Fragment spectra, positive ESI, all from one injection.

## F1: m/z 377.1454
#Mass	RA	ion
70.0654	0.06	C4H8N+
86.0964	0.11	C5H12N+
99.0431	0.04	C5H7O2+
120.0803	0.07	C8H10N+
172.0864	0.31	C10H10N3+
198.0665	0.13	C11H8N3O+
216.0770	0.11	C11H10N3O2+
243.0872	0.83	C12H11N4O2+
377.1452	1.00	precursor
Result: Best structure, with high confidence: Riboflavin, Cc1cc2nc3c(=O)[nH]c(=O)nc-3n(CC(O)C(O)C(O)CO)c2cc1C (C17H20N4O6, [M+H]+). Class: Pteridines and derivatives. Confidence 0.92. RT 300 s.
Candidates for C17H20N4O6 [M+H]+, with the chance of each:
Riboflavin, Cc1cc2nc3c(=O)[nH]c(=O)nc-3n(CC(O)C(O)C(O)CO)c2cc1C: 92%
something else: 8%

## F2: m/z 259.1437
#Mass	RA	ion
72.0810	0.05	C4H10N+
86.0966	0.18	C5H12N+
105.0698	0.63	C8H9+
111.0917	0.06	C6H11N2+
123.0920	0.09	C7H11N2+
215.1544	0.38	C14H19N2+
259.1444	1.00	precursor
Result: Ion formula C15H19N2O2+; adduct and structure open. Confidence 0.98. RT 301 s.

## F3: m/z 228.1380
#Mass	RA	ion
77.0388	0.04	C6H5+
105.0700	0.39	C8H9+
107.0490	1.00	C7H7O+
122.0964	0.25	C8H12N+
Result: C15H18NO+; most likely C15H17NO as [M+H]+. No structure assigned. Confidence 0.98. RT 323 s.
Candidates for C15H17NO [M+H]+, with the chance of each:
4-[(2-phenylethylamino)methyl]phenol, Oc1ccc(CNCCc2ccccc2)cc1: 34%
2-[(2-phenylethylamino)methyl]phenol, Oc1ccccc1CNCCc1ccccc1: 6%
something else: 60%

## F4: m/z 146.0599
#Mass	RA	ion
91.0542	0.77	C7H7+
105.0695	0.08
118.0650	1.00	C8H8N+
146.0594	0.34	precursor
Result: Ion formula C9H8NO+; adduct and structure open. Confidence 1.00. RT 323 s.

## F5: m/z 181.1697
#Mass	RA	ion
95.0602	0.05	C5H7N2+
123.0915	0.34	C7H11N2+
136.0991	0.16
138.1151	0.37
165.1389	0.19	C10H17N2+
181.1697	1.00	precursor
Result: C11H21N2+; most likely C11H20N2 as [M+H]+. No structure assigned. Confidence 0.93. RT 333 s.
Candidates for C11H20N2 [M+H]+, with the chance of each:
2-ethyl-1,5-dimethyl-4-(2-methylpropyl)imidazole, CCc1nc(CC(C)C)c(C)n1C: 12%
2,5-di(butan-2-yl)-1H-imidazole, CCC(C)c1cnc(C(C)CC)[nH]1: 7%
something else: 81%

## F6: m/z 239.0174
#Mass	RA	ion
117.0573	0.05
143.0727	1.00	C10H9N+•
144.0759	0.09
221.9907	0.61	C10H9BrN+
223.9886	0.42
Result: C10H12BrN2+; most likely C10H11BrN2 as [M+H]+. No structure assigned. Class: Indoles and derivatives. Confidence 0.99. RT 343 s.

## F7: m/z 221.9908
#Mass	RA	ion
115.0539	0.08	C9H7+
117.0573	0.10
143.0726	1.00	C10H9N+•
144.0760	0.08
221.9908	0.45	precursor
Result: C10H9BrN+; most likely C10H8BrN as [M+H]+. No structure assigned. Confidence 0.96. RT 348 s.

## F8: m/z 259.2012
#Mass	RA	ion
86.0966	1.00	C5H12N+
105.0695	0.11	C8H9+
121.0656	0.07	C8H9O+
170.1540	0.15	C10H20NO+
241.1909	0.34	C13H25N2O2+
259.2006	0.10	precursor
Result: C13H27N2O3+; most likely C13H26N2O3 as [M+H]+. No structure assigned. Confidence 0.88. RT 356 s.

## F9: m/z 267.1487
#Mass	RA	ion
107.0491	0.63	C7H7O+
110.0606	0.15	C6H8NO+
129.0695	0.12	C10H9+
133.0646	0.15	C9H9O+
144.0808	0.28	C10H10N+
156.0806	0.26	C11H10N+
221.9912	0.06
250.1226	1.00	C17H16NO+
Result: Ion formula C17H19N2O+; adduct and structure open. Class: Indoles and derivatives. Confidence 1.00. RT 370 s.

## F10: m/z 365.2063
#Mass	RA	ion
105.0697	1.00	C8H9+
106.0732	0.08
134.0962	0.12	C9H12N+
138.0912	0.05	C8H12NO+
140.1068	0.36	C8H14NO+
200.1282	0.06	C10H18NO3+
229.1696	0.34	C15H21N2+
231.1852	0.07	C15H23N2+
236.1276	0.90	C13H18NO3+
275.1751	0.09	C16H23N2O2+
365.2064	0.48	precursor
Result: Level 4: C19H28N2O5 | [M+H]+. RT 381 s.

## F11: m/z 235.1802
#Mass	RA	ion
86.0963	0.92	C5H12N+
105.0697	1.00	C8H9+
122.0958	0.62	C8H12N+
149.1071	0.14	C9H13N2+
192.1619	0.14	C12H20N2+•
206.1792	0.05
Result: C14H23N2O+; most likely C14H22N2O as [M+H]+. No structure assigned. Class: Carboxylic acids and derivatives. Confidence 0.97. RT 390 s.

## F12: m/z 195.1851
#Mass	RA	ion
109.0758	0.58	C6H9N2+
139.1226	0.03	C8H15N2+
152.1305	0.43
195.1850	1.00	precursor
Result: Ion formula C12H23N2+; adduct and structure open. Class: Azoles. Confidence 1.00. RT 393 s.

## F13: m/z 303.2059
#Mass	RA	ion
86.0961	0.14	C5H12N+
105.0698	1.00	C8H9+
120.0794	0.06
160.0759	0.05	C10H10NO+
285.1958	0.16	C18H25N2O+
303.2056	0.96	precursor
Result: C18H27N2O2+; most likely C18H26N2O2 as [M+H]+. No structure assigned. Confidence 0.79. RT 394 s.

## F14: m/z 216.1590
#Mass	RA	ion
72.0808	0.07	C4H10N+
86.0963	1.00	C5H12N+
105.0696	0.07	C8H9+
132.1014	0.86	C6H14NO2+
168.1377	0.05	C10H18NO+
170.1550	0.11
216.1591	0.05	precursor
Result: C11H22NO3+; most likely C11H21NO3 as [M+H]+. No structure assigned. Confidence 0.99. RT 396 s.
Candidates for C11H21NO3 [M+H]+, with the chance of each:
4-methyl-2-(3-methylbutanoylamino)pentanoic acid, CC(C)CC(=O)NC(CC(C)C)C(=O)O (in silico): 5%
4-methyl-2-(2-methylbutanoylamino)pentanoic acid, CCC(C)C(=O)NC(CC(C)C)C(=O)O: 5%
something else: 90%

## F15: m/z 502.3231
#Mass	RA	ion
72.0806	0.05	C4H10N+
86.0963	1.00	C5H12N+
120.0803	0.08	C8H10N+
173.1288	0.16	C8H17N2O2+
296.1967	0.18	C15H26N3O3+
314.2068	0.23	C15H28N3O4+
502.3237	0.29	precursor
Result: C23H44N5O7+; most likely C23H43N5O7 as [M+H]+. No structure assigned. Class: Polypeptides. Confidence 0.97. RT 396 s.

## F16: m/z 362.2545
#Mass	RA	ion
70.0653	0.24	C4H8N+
72.0804	0.03	C4H10N+
86.0964	0.07	C5H12N+
95.0601	0.06	C5H7N2+
105.0699	0.33	C8H9+
107.0495	0.05	C7H7O+
112.0870	0.26	C5H10N3+
115.0870	0.13	C5H11N2O+
122.0962	0.10	C8H12N+
128.0821	0.13	C5H10N3O+
154.1234	0.04
202.1221	0.05	C13H16NO+
219.1489	0.04	C13H19N2O+
261.1709	0.07	C14H21N4O+
362.2546	1.00	precursor
Result: C19H32N5O2+; most likely C19H31N5O2 as [M+H]+. No structure assigned. Class: Carboxylic acids and derivatives. Confidence 0.95. RT 403 s.

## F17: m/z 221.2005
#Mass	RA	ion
82.0652	0.01	C5H8N+
96.0806	0.02	C6H10N+
121.0644	0.01
137.1071	0.04	C8H13N2+
163.1225	0.16	C10H15N2+
178.1462	0.19	C11H18N2+•
206.1778	0.06	C13H22N2+•
221.2008	1.00	precursor
Result: C14H25N2+; most likely C14H24N2 as [M+H]+. No structure assigned. Confidence 0.94. RT 421 s.
Candidates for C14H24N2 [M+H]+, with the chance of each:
2,5-dimethyl-3,6-bis(2-methylpropyl)pyrazine, Cc1nc(CC(C)C)c(C)nc1CC(C)C: 8%
2-methyl-3,5,6-tri(propan-2-yl)pyrazine, Cc1nc(C(C)C)c(C(C)C)nc1C(C)C: 4%
something else: 88%

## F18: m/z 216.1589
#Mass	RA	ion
86.0964	1.00	C5H12N+
132.1017	0.84	C6H14NO2+
156.1386	0.05	C9H18NO+
170.1542	0.10	C10H20NO+
216.1598	0.06	precursor
Result: Ion formula C11H22NO3+; adduct and structure open. Class: Carboxylic acids and derivatives. Confidence 1.00. RT 426 s.

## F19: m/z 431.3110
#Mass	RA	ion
86.0965	0.35	C5H12N+
132.1017	0.39	C6H14NO2+
170.1538	0.08	C10H20NO+
216.1591	1.00	C11H22NO3+
Result: Ion formula C22H43N2O6+; adduct and structure open. Class: Carboxylic acids and derivatives. Confidence 0.99. RT 428 s.

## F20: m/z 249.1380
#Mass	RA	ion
79.0543	0.10	C6H7+
105.0697	1.00	C8H9+
118.0649	0.07	C8H8N+
158.0833	0.06
191.1541	0.06
249.1380	0.92	precursor
Result: Ion formula C17H17N2+; adduct and structure open. Confidence 1.00. RT 443 s.

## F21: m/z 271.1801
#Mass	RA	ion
70.0652	0.04	C4H8N+
82.0652	0.01	C5H8N+
86.0965	0.06	C5H12N+
105.0696	0.03	C8H9+
112.0864	0.02
143.0736	0.02
156.1749	0.10
174.0790	0.01
187.0860	0.02	C11H11N2O+
228.1255	0.23	C14H16N2O+•
253.1652	0.04
271.1804	1.00	precursor
Result: Ion formula C17H23N2O+; adduct and structure open. Confidence 0.91. RT 461 s.

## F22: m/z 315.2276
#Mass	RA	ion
72.0808	0.10	C4H10N+
86.0964	1.00	C5H12N+
105.0697	0.28	C8H9+
130.0862	0.27	C6H12NO2+
170.1537	0.30	C10H20NO+
184.1325	0.12	C10H18NO2+
198.1489	0.37	C11H20NO2+
Result: C16H31N2O4+; most likely C16H30N2O4 as [M+H]+. No structure assigned. Confidence 0.98. RT 475 s.

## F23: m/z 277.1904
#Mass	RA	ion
86.0961	0.21	C5H12N+
105.0696	0.47	C8H9+
122.0964	0.15	C8H12N+
150.1274	0.18	C10H16N+
156.1011	0.05	C8H14NO2+
164.1426	0.11	C11H18N+
231.1852	0.29	C15H23N2+
277.1907	1.00	precursor
Result: C16H25N2O2+; most likely C16H24N2O2 as [M+H]+. No structure assigned. Confidence 0.81. RT 486 s.
Candidates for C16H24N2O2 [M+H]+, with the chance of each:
O=C(O)C1CCCC2C3CC(CN12)C1=CCCCN1C3 (in silico): 8%
Cn1ccc2c1CC1(C(=O)O)CCCN1C2C(C)(C)C: 6%
something else: 86%

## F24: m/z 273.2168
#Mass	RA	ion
76.0391	0.08	C2H6NO2+
105.0698	0.18	C8H9+
156.1745	1.00	C10H22N+
273.2164	0.28	precursor
Result: C14H29N2O3+; most likely C14H28N2O3 as [M+H]+. No structure assigned. Class: Carboxylic acids and derivatives. Confidence 0.97. RT 490 s.
Candidates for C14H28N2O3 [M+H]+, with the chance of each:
CCCCCCCCCC(N)CC(=O)NCC(=O)O (in silico): 21%
something else: 79%

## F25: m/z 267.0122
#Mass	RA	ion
105.0698	0.07	C8H9+
143.0725	1.00	C10H9N+•
221.9908	0.42	C10H9BrN+
223.9895	0.31
265.1901	0.13
Result: C11H12BrN2O+; most likely C11H11BrN2O as [M+H]+. No structure assigned. Class: Indoles and derivatives. Confidence 0.97. RT 493 s.

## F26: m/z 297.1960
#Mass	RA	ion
94.0648	0.13	C6H8N+
121.0647	0.37	C8H9O+
150.1272	0.29	C10H16N+
162.1154	0.03
177.1382	0.14	C11H17N2+
297.1960	1.00	precursor
Result: Ion formula C19H25N2O+; adduct and structure open. Confidence 0.98. RT 499 s.

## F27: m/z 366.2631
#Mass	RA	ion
84.0808	0.20	C5H10N+
88.0392	0.24	C3H6NO2+
95.0853	0.04	C7H11+
105.0699	0.09	C8H9+
111.0796	0.05	C7H11O+
121.1011	0.07	C9H13+
130.0860	1.00	C6H12NO2+
161.1322	0.09	C12H17+
320.2589	0.09	C20H34NO2+
366.2631	0.24	precursor
Result: C21H36NO4+; most likely C21H35NO4 as [M+H]+. No structure assigned. Confidence 0.85. RT 506 s.

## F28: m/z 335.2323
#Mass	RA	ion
86.0965	1.00	C5H12N+
121.0645	0.94	C8H9O+
138.0910	0.54	C8H12NO+
170.1534	0.31	C10H20NO+
198.1485	0.32	C11H20NO2+
251.1749	0.05	C14H23N2O2+
Result: C19H31N2O3+; most likely C19H30N2O3 as [M+H]+. No structure assigned. Confidence 0.96. RT 507 s.

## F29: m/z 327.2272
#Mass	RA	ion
70.0651	0.14	C4H8N+
86.0965	0.32	C5H12N+
130.0860	1.00	C6H12NO2+
170.1538	0.11	C10H20NO+
198.1486	0.10	C11H20NO2+
Result: Ion formula C17H31N2O4+; adduct and structure open. Class: Carboxylic acids and derivatives. Confidence 1.00. RT 510 s.

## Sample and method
Organism: Pseudoalteromonas
Instrument: impact II
This injection: strain: DL2-2.2; extract: Wet; medium: agar
Study: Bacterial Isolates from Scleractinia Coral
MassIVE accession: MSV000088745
